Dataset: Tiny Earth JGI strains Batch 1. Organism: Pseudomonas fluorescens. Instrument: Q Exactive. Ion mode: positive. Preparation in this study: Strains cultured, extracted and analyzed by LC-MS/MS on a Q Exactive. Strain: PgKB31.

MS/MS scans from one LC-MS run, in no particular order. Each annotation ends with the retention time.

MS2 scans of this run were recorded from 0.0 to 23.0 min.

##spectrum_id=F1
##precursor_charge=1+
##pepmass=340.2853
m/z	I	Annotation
55.0551	29	C4H7+
57.0707	15	C4H9+
67.0552	57	C5H7+
69.0707	54	C5H9+
81.0706	100	C6H9+
83.0863	59	C6H11+
93.0704	16	C7H9+
95.0862	85	C7H11+
97.1019	40	C7H13+
109.1017	57	C8H13+
121.1018	28	C9H13+
123.1172	35	C9H15+
133.1016	41	C10H13+
135.1177	34	C10H15+
147.1174	29	C11H15+
149.1331	13	C11H17+
161.1328	15	C12H17+
165.1644	14	C12H21+
179.1799	15	C13H23+
245.2268	85	C18H29+ (loss of C2H9NO3)
263.2376	74	C18H31O+ (loss of C2H7NO2)
280.2643	42	C18H34NO+ (loss of C2H4O2)
Call: Composition C20H38NO3+; not identified further. Estimated probability 1.00. Observed at 14.9 min.

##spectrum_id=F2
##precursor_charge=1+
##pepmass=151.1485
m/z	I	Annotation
55.0552	3
67.0551	22	C5H7+ (loss of C6H12)
69.0708	4	C5H9+ (loss of C6H10)
79.0550	2
81.0707	69	C6H9+ (loss of C5H10)
83.0863	2
95.0863	100	C7H11+ (loss of C4H8)
109.1018	34	C8H13+ (loss of C3H6)
151.1486	18	precursor
Call: Composition C11H19+; not identified further. Estimated probability 1.00. Observed at 14.5 min.

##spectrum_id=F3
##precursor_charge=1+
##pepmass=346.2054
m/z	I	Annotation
55.0552	7	C4H7+
57.0708	6	C4H9+
67.0552	22	C5H7+
69.0708	21	C5H9+
81.0706	51	C6H9+
83.0863	23	C6H11+
88.0402	8	C3H6NO2+
95.0863	50	C7H11+
97.1018	18	C7H13+
107.0862	17	C8H11+
109.1017	41	C8H13+
119.0861	7	C9H11+
123.1174	18	C9H15+
133.1018	28	C10H13+
165.1643	100	C12H21+
189.1643	44	C14H21+
197.1364	12	C12H21S+
207.1749	39	C14H23O+
211.2057	6	C14H27O+
300.1996	8	C16H30NO2S+ (loss of CH2O2)
329.1788	26	C17H29O4S+ (loss of NH3)
346.2054	23	precursor
Call: Composition C17H32NO4S+; not identified further. Estimated probability 0.97. Observed at 14.5 min.

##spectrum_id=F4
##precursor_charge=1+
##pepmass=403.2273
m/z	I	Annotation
67.0551	7	C5H7+
69.0709	7	C5H9+
81.0706	30	C6H9+
95.0864	30	C7H11+
97.1019	17	C7H13+
109.1018	32	C8H13+
116.0170	43	C4H6NOS+
119.0864	6	C9H11+
123.1174	15	C9H15+
125.0963	14	C8H13O+
133.1017	7	C10H13+
144.0120	26	C5H6NO2S+
145.0610	7	C5H9N2O3+
162.0224	100	C5H8NO3S+
165.1642	9	C12H21+
189.1644	24	C14H21+
197.1364	7	C12H21S+
207.1750	61	C14H23O+
282.1883	7
300.1998	17	C16H30NO2S+
386.1994	15
403.2267	8	precursor
Call: Likely formula C19H34N2O5S ([M+H]+, ion C19H35N2O5S+). Estimated probability 0.87. Observed at 14.1 min.

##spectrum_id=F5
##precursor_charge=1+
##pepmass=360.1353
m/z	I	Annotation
69.0707	4
70.0660	7	C4H8N+
83.0862	4
84.0451	5	C4H6NO+
91.0549	4
96.0451	19	C5H6NO+
98.0606	6	C5H8NO+
99.0446	4	C5H7O2+
109.0289	4	C6H5O2+
115.0872	19
116.0906	6
126.0556	36	C6H8NO2+
144.0660	100	C6H10NO3+
185.0716	28	C11H9N2O+
213.0665	20	C12H9N2O2+
276.1964	5
294.2070	28
296.1191	4
314.1295	54	C20H16N3O+ (loss of CH2O2)
324.2173	4
342.2283	7
360.1351	24	precursor
Call: Composition C21H18N3O3+; not identified further. Estimated probability 0.99. Observed at 14.3 min.

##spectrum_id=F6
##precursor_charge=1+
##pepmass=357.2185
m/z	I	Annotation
57.0708	12	C4H9+
73.0478	10
91.0581	11
93.0549	2
144.0812	8	C10H10N+
158.0967	4
168.0811	7	C12H10N+
169.0766	19	C11H9N2+
196.0762	12	C13H10NO+
215.0821	100	C12H11N2O2+
266.1918	7	C19H24N+ (loss of C2H5NO3)
284.2012	9	C19H26NO+ (loss of C2H3NO2)
287.0068	8
340.1917	14	C21H26NO3+ (loss of NH3)
Call: Tentative composition C21H29N2O3+. Estimated probability 0.63. Observed at 13.7 min.

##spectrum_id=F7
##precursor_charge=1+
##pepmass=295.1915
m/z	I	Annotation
57.0708	39	C4H9+
73.0293	6	C3H5O2+
83.0499	5	C5H7O+
83.0863	12	C6H11+
85.0292	84	C4H5O2+
101.0240	45	C4H5O3+
121.1018	6	C9H13+
133.1015	10	C10H13+
137.0600	5	C8H9O2+
139.1122	22	C9H15O+
147.1173	4	C11H15+
161.0968	10	C11H13O+
165.0551	11	C9H9O3+
175.1124	29	C12H15O+
179.1074	8	C11H15O2+
193.1230	35	C12H17O2+
195.1751	5	C13H23O+
203.1071	14
221.1178	100	C13H17O3+ (loss of C4H10O)
239.1286	22	C13H19O4+ (loss of C4H8)
277.1802	5	C17H25O3+ (loss of H2O)
295.1910	25	precursor
Call: Likely formula C17H26O4 ([M+H]+, ion C17H27O4+). Estimated probability 0.88. Observed at 13.3 min.

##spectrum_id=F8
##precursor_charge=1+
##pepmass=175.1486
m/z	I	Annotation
55.0551	2	C4H7+
67.0552	3	C5H7+
69.0707	3	C5H9+
79.0550	2
81.0706	9	C6H9+ (loss of C7H10)
91.0550	8	C7H7+ (loss of C6H12)
93.0706	5	C7H9+ (loss of C6H10)
95.0862	6	C7H11+ (loss of C6H8)
101.0089	2
105.0705	23	C8H9+ (loss of C5H10)
107.0861	6	C8H11+ (loss of C5H8)
119.0196	9
119.0861	35	C9H11+ (loss of C4H8)
131.0859	2	C10H11+ (loss of C3H8)
133.1016	46	C10H13+ (loss of C3H6)
137.0299	3
147.1172	22	C11H15+ (loss of C2H4)
161.0298	1
175.1487	100	precursor
Call: Composition C13H19+; not identified further. Estimated probability 1.00. Observed at 14.5 min.
Ranked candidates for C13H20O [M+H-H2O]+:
  2,5,5-trimethyl-1,3,6,7-tetrahydronaphthalen-2-ol, CC1(O)CC=C2C(=CCCC2(C)C)C1, p=0.12
  CC1=CC2=CC(O)CC(C)(C)C2CC1 (in silico), p=0.03
  none of these, p=0.85

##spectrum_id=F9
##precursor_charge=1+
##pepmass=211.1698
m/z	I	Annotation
55.0551	13	C4H7+
57.0708	12	C4H9+
67.0551	14	C5H7+
69.0707	15	C5H9+
70.0661	19
81.0707	40	C6H9+
83.0498	9	C5H7O+
83.0863	11	C6H11+
85.1020	15	C6H13+
93.0705	12	C7H9+
95.0863	70	C7H11+
97.1020	9	C7H13+
107.0863	9	C8H11+
109.1018	30	C8H13+
113.0967	14	C7H13O+ (loss of C6H10O)
133.1016	15	C10H13+ (loss of C3H10O2)
149.1329	16	C11H17+ (loss of C2H6O2)
151.1486	100	C11H19+ (loss of C2H4O2)
167.1435	11	C11H19O+ (loss of C2H4O)
175.1487	41	C13H19+ (loss of 2 H2O)
193.1593	32	C13H21O+ (loss of H2O)
211.1699	21	precursor
Call: Formula only (level 4): ion C13H23O2+; adduct uncertain. Observed at 14.5 min.

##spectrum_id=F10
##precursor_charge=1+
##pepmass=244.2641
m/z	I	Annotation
57.0708	11	C4H9+
62.0609	22	C2H8NO+
71.0864	10	C5H11+
78.9181	1
85.1019	5	C6H13+
93.0704	1
107.0970	1
141.0295	1
184.2068	12	C12H26N+ (loss of C3H8O)
206.2248	1
241.8564	1
244.2641	100	precursor
Call: Likely formula C15H33NO ([M+H]+, ion C15H34NO+). Estimated probability 0.96. Observed at 13.9 min.
Ranked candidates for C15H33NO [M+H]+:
  2-(tridecan-2-ylamino)ethanol, CCCCCCCCCCCC(C)NCCO, p=0.15
  none of these, p=0.85

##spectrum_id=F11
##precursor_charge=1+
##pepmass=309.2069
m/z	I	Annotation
79.0551	11	C6H7+
81.0709	34	C6H9+
91.0549	9	C7H7+
93.0708	24	C7H9+
95.0862	12	C7H11+
105.0705	12	C8H9+
107.0861	19	C8H11+
115.0399	10
121.1018	22	C9H13+
133.1018	12	C10H13+
135.1174	25	C10H15+
145.1017	24	C11H13+
147.1172	10	C11H15+
161.0967	12	C11H13O+
163.1125	13	C11H15O+
175.1125	27	C12H15O+
193.1233	13	C12H17O2+
207.1385	12
255.1749	34	C18H23O+ (loss of 3 H2O)
273.1855	100	C18H25O2+ (loss of 2 H2O)
291.1959	73	C18H27O3+ (loss of H2O)
309.2066	49	precursor
Call: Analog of 4-acetyloxy-8-(3-oxo-2-pent-2-enylcyclopenten-1-yl)octanoic acid (CCC=CCC1=C(CCCCC(CCC(=O)O)OC(C)=O)CCC1=O); mass difference -42.0106, -C2H2O. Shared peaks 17, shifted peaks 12. So [M+H]+ of C18H28O4. Treat the relationship as a lead only. Observed at 13.7 min.

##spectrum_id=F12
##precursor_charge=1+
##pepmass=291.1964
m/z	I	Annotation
67.0551	13	C5H7+
74.0608	3
79.0551	14	C6H7+
81.0707	10	C6H9+
93.0707	21	C7H9+
95.0863	8	C7H11+
98.9760	5
105.0704	5	C8H9+
107.0862	7	C8H11+
121.1018	13	C9H13+
133.1016	8	C10H13+
135.1174	12	C10H15+
147.1172	3	C11H15+
149.0965	7	C10H13O+
175.1124	7	C12H15O+
227.1801	6	C17H23+ (loss of CH2O2 + H2O)
243.2519	17
245.1910	6	C17H25O+ (loss of CH2O2)
255.1746	10	C18H23O+ (loss of 2 H2O)
263.2010	5	C17H27O2+ (loss of CO)
273.1858	33	C18H25O2+ (loss of H2O)
291.1963	100	precursor
Call: Composition C18H27O3+; not identified further. Estimated probability 1.00. Observed at 13.7 min.

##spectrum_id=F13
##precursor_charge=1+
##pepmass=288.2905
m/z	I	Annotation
57.0708	4	C4H9+
62.0609	2
70.0660	4
71.0864	4	C5H11+
85.1018	1
88.0765	9
102.0557	2
106.0868	16
116.0711	5
228.2327	39	C14H30NO+ (loss of C3H8O)
270.2802	2	C17H36NO+ (loss of H2O)
288.2903	100	precursor
Call: Composition C17H38NO2+; not identified further. Estimated probability 1.00. Observed at 13.9 min.

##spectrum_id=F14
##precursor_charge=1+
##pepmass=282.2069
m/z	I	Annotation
50.0413	3
57.0709	18	C4H9+
66.9969	4
97.0078	5
111.0446	35	C6H7O2+
153.0549	100	C8H9O3+
186.0926	5
188.0770	5
193.2204	5
209.1175	32	C12H17O3+ (loss of C4H11N)
Call: Likely formula C16H24O3 ([M+NH4]+, ion C16H28NO3+). Estimated probability 0.96. Observed at 14.7 min.
Ranked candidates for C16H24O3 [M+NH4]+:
  (3,5-ditert-butyl-4-hydroxyphenyl) acetate, CC(=O)Oc1cc(C(C)(C)C)c(O)c(C(C)(C)C)c1, p=0.13
  none of these, p=0.87

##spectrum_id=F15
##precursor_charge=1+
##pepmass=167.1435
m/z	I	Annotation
55.0552	20	C4H7+
67.0551	10	C5H7+
69.0707	46	C5H9+ (loss of C6H10O)
71.0500	11	C4H7O+ (loss of C7H12)
79.0550	14	C6H7+ (loss of C5H12O)
81.0707	30	C6H9+ (loss of C5H10O)
83.0863	47	C6H11+ (loss of C5H8O)
93.0707	23	C7H9+ (loss of C4H10O)
95.0498	66	C6H7O+ (loss of C5H12)
95.0862	21	C7H11+ (loss of C4H8O)
97.0655	17	C6H9O+ (loss of C5H10)
102.9689	36
107.0862	42	C8H11+ (loss of C3H8O)
109.1018	21	C8H13+ (loss of C3H6O)
111.0808	14	C7H11O+ (loss of C4H8)
120.9795	27
121.0289	15
121.1017	21	C9H13+ (loss of C2H6O)
139.1235	13
149.0602	18
149.1329	100	C11H17+ (loss of H2O)
167.1436	89	precursor
Call: Composition C11H19O+; not identified further. Estimated probability 1.00. Observed at 13.9 min.

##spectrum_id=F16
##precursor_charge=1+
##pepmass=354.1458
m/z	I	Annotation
57.0709	6	C4H9+
59.0501	3
85.0291	94	C4H5O2+
103.0760	19	C5H11O2+
161.0966	2
175.1124	17	C12H15O+
203.1069	9	C13H15O2+
221.1178	100	C13H17O3+
227.0820	62	C13H11N2O2+
255.0770	78	C14H11N2O3+ (loss of C5H9NO)
277.1806	19
308.1396	22	C18H18N3O2+ (loss of CH2O2)
354.1454	10	precursor
Call: Likely formula C19H19N3O4 ([M+H]+, ion C19H20N3O4+). Estimated probability 0.81. Observed at 13.9 min.
Ranked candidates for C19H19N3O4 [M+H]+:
  Nc1ccc2c(c1)OC(=Cc1ccco1)C(=O)N2CC(=O)N1CCCC1, p=0.08
  Cc1nc(C)c(C(=O)OC(C)CCC#N)c(-c2cccnc2)c1C(=O)O, p=0.06
  Nc1ccc2c(c1)N(CC(=O)N1CCCC1)C(=O)C(=Cc1ccco1)O2, p=0.03
  none of these, p=0.83

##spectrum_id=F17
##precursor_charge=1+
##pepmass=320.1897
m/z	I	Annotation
55.0552	11	C4H7+
69.0708	17	C5H9+
71.0864	11	C5H11+
81.0707	22	C6H9+
83.0863	41	C6H11+
85.1019	6	C6H13+
93.0707	12	C7H9+
95.0863	13	C7H11+
97.0656	11	C6H9O+
97.1018	28	C7H13+
107.0861	19	C8H11+
111.0811	11	C7H11O+
121.1019	19	C9H13+
123.1173	7	C9H15+
125.0965	15	C8H13O+
135.1174	12	C10H15+
163.1486	90	C12H19+
171.1208	20	C10H19S+
181.1592	100	C12H21O+
199.1695	35	C12H23O2+
303.1631	70	C15H27O4S+ (loss of NH3)
320.1898	19	precursor
Call: Composition C15H30NO4S+; not identified further. Estimated probability 1.00. Observed at 13.9 min.

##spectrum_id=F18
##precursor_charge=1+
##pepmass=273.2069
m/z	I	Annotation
55.0552	19	C4H7+
57.0709	30	C4H9+
67.0550	20	C5H7+
81.0707	54	C6H9+
83.0864	11	C6H11+
95.0862	29	C7H11+
97.1021	12	C7H13+
98.9760	81
107.0691	12
107.0863	25	C8H11+
116.9865	62
117.0704	13	C9H9+
121.1017	17	C9H13+
131.0859	46	C10H11+
144.0448	90
159.1172	13	C12H15+
163.1485	100	C12H19+
173.1325	25	C13H17+
181.1593	64	C12H21O+ (loss of C3H8O3)
218.2197	13
255.1749	28
259.1911	99	C14H27O4+ (loss of CH2)
Call: Likely formula C15H28O4 ([M+H]+, ion C15H29O4+). Estimated probability 0.92. Observed at 13.7 min.

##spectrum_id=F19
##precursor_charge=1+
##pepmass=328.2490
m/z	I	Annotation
55.0552	2	C4H7+
67.0551	6	C5H7+
69.0707	3	C5H9+
74.0245	4	C2H4NO2+
81.0707	8	C6H9+
83.0864	2	C6H11+
86.0972	100	C5H12N+
95.0862	13	C7H11+
97.1020	3	C7H13+
109.1018	3
119.0862	3	C9H11+
130.0867	5	C6H12NO2+
132.1024	68	C6H14NO2+
133.1015	2
137.1332	3
156.1025	2
161.1330	6	C12H17+
264.2328	12	C17H30NO+ (loss of CH2O2 + H2O)
282.2437	8	C17H32NO2+ (loss of CH2O2)
310.2385	22	C18H32NO3+ (loss of H2O)
328.2487	6	precursor
Call: Level 3: related to the [M+H]+ ion of 3-hydroxylauroyl leucine, CCCCCCCCCC(O)CC(=O)NC(CC(C)C)C(=O)O, with -H2 (-2.0157 Da). 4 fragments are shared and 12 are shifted. Likely C18H33NO4, observed as [M+H]+. Observed at 14.6 min.

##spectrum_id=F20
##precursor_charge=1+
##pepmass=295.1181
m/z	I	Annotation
57.0708	5	C4H9+
85.0291	10	C4H5O2+
97.0290	5	C5H5O2+
101.0238	4	C4H5O3+
105.0705	3
127.0394	4
133.0652	100	C9H9O+
151.0756	3
175.1123	3
193.1227	3
221.1179	12	C13H17O3+ (loss of C2H2O3)
239.1283	4
277.1808	3
Call: Composition C15H19O6+; not identified further. Estimated probability 0.99. Observed at 13.8 min.

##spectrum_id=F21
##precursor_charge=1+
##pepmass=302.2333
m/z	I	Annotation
69.0707	10	C5H9+
86.0972	100	C5H12N+
97.0655	4
107.0862	3
132.1023	72	C6H14NO2+
135.1171	7	C10H15+
153.1277	3
238.2169	4	C15H28NO+ (loss of CH2O2 + H2O)
241.2364	2
256.2276	8	C15H30NO2+ (loss of CH2O2)
284.2228	10	C16H30NO3+ (loss of H2O)
302.2332	4	precursor
Call: Likely formula C16H31NO4 ([M+H]+, ion C16H32NO4+). Estimated probability 0.99. Observed at 13.8 min.

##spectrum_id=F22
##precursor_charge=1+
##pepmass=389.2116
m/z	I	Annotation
55.0551	7	C4H7+
57.0707	7	C4H9+
67.0552	12	C5H7+
69.0708	12	C5H9+
76.0223	9	C2H6NS+
81.0705	28	C6H9+
95.0863	53	C7H11+
107.0859	8	C8H11+
109.1018	29	C8H13+
116.0171	46	C4H6NOS+
119.0864	8	C9H11+
144.0114	24	C5H6NO2S+
145.0611	25	C5H9N2O3+
149.1331	8	C11H17+
151.1485	68	C11H19+
162.0223	100	C5H8NO3S+
175.1489	23	C13H19+
177.0336	8
179.0486	26	C5H11N2O3S+
193.1592	62	C13H21O+
243.1425	20	C13H23O2S+
372.1844	11	C18H30NO5S+ (loss of NH3)
Call: Likely formula C18H32N2O5S ([M+H]+, ion C18H33N2O5S+). Estimated probability 0.81. Observed at 13.5 min.

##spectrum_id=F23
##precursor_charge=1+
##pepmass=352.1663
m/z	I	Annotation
265.1217	51	C16H15N3O+•
266.1292	5	C16H16N3O+ (loss of C4H6O2)
308.1765	100	C19H22N3O+ (loss of CO2)
352.1664	57	precursor
Call: Likely formula C20H21N3O3 ([M+H]+, ion C20H22N3O3+). Estimated probability 0.91. Observed at 14.0 min.
Ranked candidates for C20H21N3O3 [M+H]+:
  CCCCc1nc2ccccc2c(=O)n1-c1ccc(N(C)C(=O)O)cc1, p=0.15
  Cc1c(N2CCCC2)c(C#N)c2c(c1C)c(=O)c(C(=O)O)cn2C1CC1, p=0.03
  none of these, p=0.82
